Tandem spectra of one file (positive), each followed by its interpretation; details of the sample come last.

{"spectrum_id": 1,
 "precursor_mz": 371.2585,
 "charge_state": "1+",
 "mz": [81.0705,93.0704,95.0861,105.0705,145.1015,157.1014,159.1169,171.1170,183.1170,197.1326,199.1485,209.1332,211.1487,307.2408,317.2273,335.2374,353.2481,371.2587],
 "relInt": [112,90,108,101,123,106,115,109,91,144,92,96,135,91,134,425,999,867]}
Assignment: The ion is C24H35O3+. Estimated probability 1.00. Observed at 4.0 min.
Peaks:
- 371.2587 precursor
- 353.2481 C24H33O2+ (H2O lost)
- 335.2374 C24H31O+ (2 H2O lost)
- 317.2273 C24H29+ (3 H2O lost)
- 211.1487 C16H19+
- 209.1332 C16H17+
- 199.1485 C15H19+
- 197.1326 C15H17+
- 183.1170 C14H15+
- 171.1170 C13H15+
- 159.1169 C12H15+
- 157.1014 C12H13+
- 145.1015 C11H13+
- 105.0705 C8H9+
- 95.0861 C7H11+
- 93.0704 C7H9+
- 81.0705 C6H9+

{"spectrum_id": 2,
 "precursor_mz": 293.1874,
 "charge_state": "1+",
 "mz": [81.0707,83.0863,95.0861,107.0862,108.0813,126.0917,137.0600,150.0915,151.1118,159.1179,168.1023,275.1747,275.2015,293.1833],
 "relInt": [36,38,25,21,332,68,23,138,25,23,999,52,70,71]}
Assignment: The ion is C16H25N2O3+. Possibly formed in the source. Estimated probability 0.91. Observed at 4.0 min.
Peaks:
- 168.1023 C9H14NO2+
- 150.0915 C9H12NO+
- 126.0917 C7H12NO+
- 108.0813 C7H10N+

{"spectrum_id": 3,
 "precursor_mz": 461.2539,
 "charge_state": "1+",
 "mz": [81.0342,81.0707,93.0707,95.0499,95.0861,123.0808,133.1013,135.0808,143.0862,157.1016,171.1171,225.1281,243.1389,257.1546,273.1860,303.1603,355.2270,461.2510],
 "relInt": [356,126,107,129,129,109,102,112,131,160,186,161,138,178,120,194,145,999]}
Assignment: Unassigned. Observed at 4.1 min.

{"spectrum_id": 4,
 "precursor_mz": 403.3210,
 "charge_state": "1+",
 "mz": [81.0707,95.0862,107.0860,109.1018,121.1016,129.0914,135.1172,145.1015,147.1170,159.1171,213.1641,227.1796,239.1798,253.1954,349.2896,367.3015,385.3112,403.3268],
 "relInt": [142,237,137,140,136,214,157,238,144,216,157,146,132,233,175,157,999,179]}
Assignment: The ion is C26H43O3+. Class: Steroids and steroid derivatives. Estimated probability 1.00. Observed at 4.2 min.
Peaks:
- 403.3268 precursor
- 385.3112 C26H41O2+ (H2O lost)
- 367.3015 C26H39O+ (2 H2O lost)
- 349.2896 C26H37+ (3 H2O lost)
- 227.1796 C17H23+
- 213.1641 C16H21+
- 159.1171 C12H15+
- 147.1170 C11H15+
- 145.1015 C11H13+
- 135.1172 C10H15+
- 129.0914 C7H13O2+
- 121.1016 C9H13+
- 109.1018 C8H13+
- 107.0860 C8H11+
- 95.0862 C7H11+
- 81.0707 C6H9+

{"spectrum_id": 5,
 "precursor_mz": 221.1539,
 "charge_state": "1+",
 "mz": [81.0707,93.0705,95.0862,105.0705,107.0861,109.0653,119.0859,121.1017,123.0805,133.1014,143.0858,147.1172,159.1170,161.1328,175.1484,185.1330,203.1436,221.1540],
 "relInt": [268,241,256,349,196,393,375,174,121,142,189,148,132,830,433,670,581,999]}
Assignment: The ion is C14H21O2+. Estimated probability 0.99. Observed at 4.2 min.
Peaks:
- 221.1540 precursor
- 203.1436 C14H19O+ (H2O lost)
- 185.1330 C14H17+ (2 H2O lost)
- 175.1484 C13H19+ (CH2O2 lost)
- 161.1328 C12H17+ (C2H4O2 lost)
- 159.1170 C12H15+ (C2H6O2 lost)
- 147.1172 C11H15+ (C3H6O2 lost)
- 143.0858 C11H11+ (C3H10O2 lost)
- 133.1014 C10H13+ (C4H8O2 lost)
- 123.0805 C8H11O+ (C6H10O lost)
- 121.1017 C9H13+
- 119.0859 C9H11+
- 109.0653 C7H9O+
- 107.0861 C8H11+
- 105.0705 C8H9+
- 95.0862 C7H11+
- 93.0705 C7H9+
- 81.0707 C6H9+

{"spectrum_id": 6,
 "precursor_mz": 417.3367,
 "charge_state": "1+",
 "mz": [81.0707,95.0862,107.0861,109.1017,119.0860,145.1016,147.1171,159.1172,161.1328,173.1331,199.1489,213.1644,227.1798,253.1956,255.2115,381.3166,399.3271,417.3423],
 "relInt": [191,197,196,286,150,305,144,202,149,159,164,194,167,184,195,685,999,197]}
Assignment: The ion is C27H45O3+. Class: Steroids and steroid derivatives. Estimated probability 1.00. Observed at 4.3 min.
Peaks:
- 417.3423 precursor
- 399.3271 C27H43O2+ (H2O lost)
- 381.3166 C27H41O+ (2 H2O lost)
- 255.2115 C19H27+
- 227.1798 C17H23+
- 213.1644 C16H21+
- 199.1489 C15H19+
- 173.1331 C13H17+
- 161.1328 C12H17+
- 159.1172 C12H15+
- 147.1171 C11H15+
- 145.1016 C11H13+
- 119.0860 C9H11+
- 109.1017 C8H13+
- 107.0861 C8H11+
- 95.0862 C7H11+
- 81.0707 C6H9+

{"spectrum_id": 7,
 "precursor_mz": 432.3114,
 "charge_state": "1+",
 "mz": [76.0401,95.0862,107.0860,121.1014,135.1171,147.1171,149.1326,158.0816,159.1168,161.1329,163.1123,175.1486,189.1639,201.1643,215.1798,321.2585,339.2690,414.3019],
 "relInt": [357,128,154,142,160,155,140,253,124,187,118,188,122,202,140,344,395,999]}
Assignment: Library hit: Glycoursodeoxycholic acid; C26H43NO5; [M+H-H2O]+; CC(CCC(=O)NCC(=O)O)C1CCC2C3C(O)CC4CC(O)CCC4(C)C3CCC12C. Observed at 4.3 min.
Peaks:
- 414.3019 C26H40NO3+ (H2O lost)
- 339.2690 C24H35O+ (C2H7NO3 lost)
- 321.2585 C24H33+
- 215.1798 C16H23+
- 201.1643 C15H21+
- 189.1639 C14H21+
- 175.1486 C13H19+
- 163.1123 C11H15O+
- 161.1329 C12H17+
- 159.1168 C12H15+
- 158.0816 C7H12NO3+ (*C(C)CCC(=O)NCC(=O)O)
- 149.1326 C11H17+
- 147.1171 C11H15+
- 135.1171 C10H15+
- 121.1014 C9H13+
- 107.0860 C8H11+
- 95.0862 C7H11+
- 76.0401 C2H6NO2+

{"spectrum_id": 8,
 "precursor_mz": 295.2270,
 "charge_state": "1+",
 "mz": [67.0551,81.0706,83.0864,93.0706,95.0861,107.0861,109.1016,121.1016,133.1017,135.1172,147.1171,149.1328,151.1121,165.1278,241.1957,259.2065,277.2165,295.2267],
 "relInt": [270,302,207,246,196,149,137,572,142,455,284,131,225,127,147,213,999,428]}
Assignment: The ion is C18H31O3+. Estimated probability 1.00. Observed at 4.3 min.
Peaks:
- 295.2267 precursor
- 277.2165 C18H29O2+ (H2O lost)
- 259.2065 C18H27O+ (2 H2O lost)
- 241.1957 C18H25+ (3 H2O lost)
- 165.1278 C11H17O+
- 151.1121 C10H15O+
- 149.1328 C11H17+
- 147.1171 C11H15+
- 135.1172 C10H15+
- 133.1017 C10H13+
- 121.1016 C9H13+
- 109.1016 C8H13+
- 107.0861 C8H11+
- 95.0861 C7H11+
- 93.0706 C7H9+
- 83.0864 C6H11+
- 81.0706 C6H9+
- 67.0551 C5H7+

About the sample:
Organism or sample type: Homo sapiens
Instrument: Q Exactive
Method: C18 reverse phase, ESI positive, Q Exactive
Material: feces
Time: visit T2
Extract: methanol-water (1:1)
Treatment: anti-inflammatory diet
Clinical group: rheumatoid arthritis
Study: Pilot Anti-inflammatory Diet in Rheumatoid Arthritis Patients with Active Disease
Keywords: rheumatoid arthritis, diet
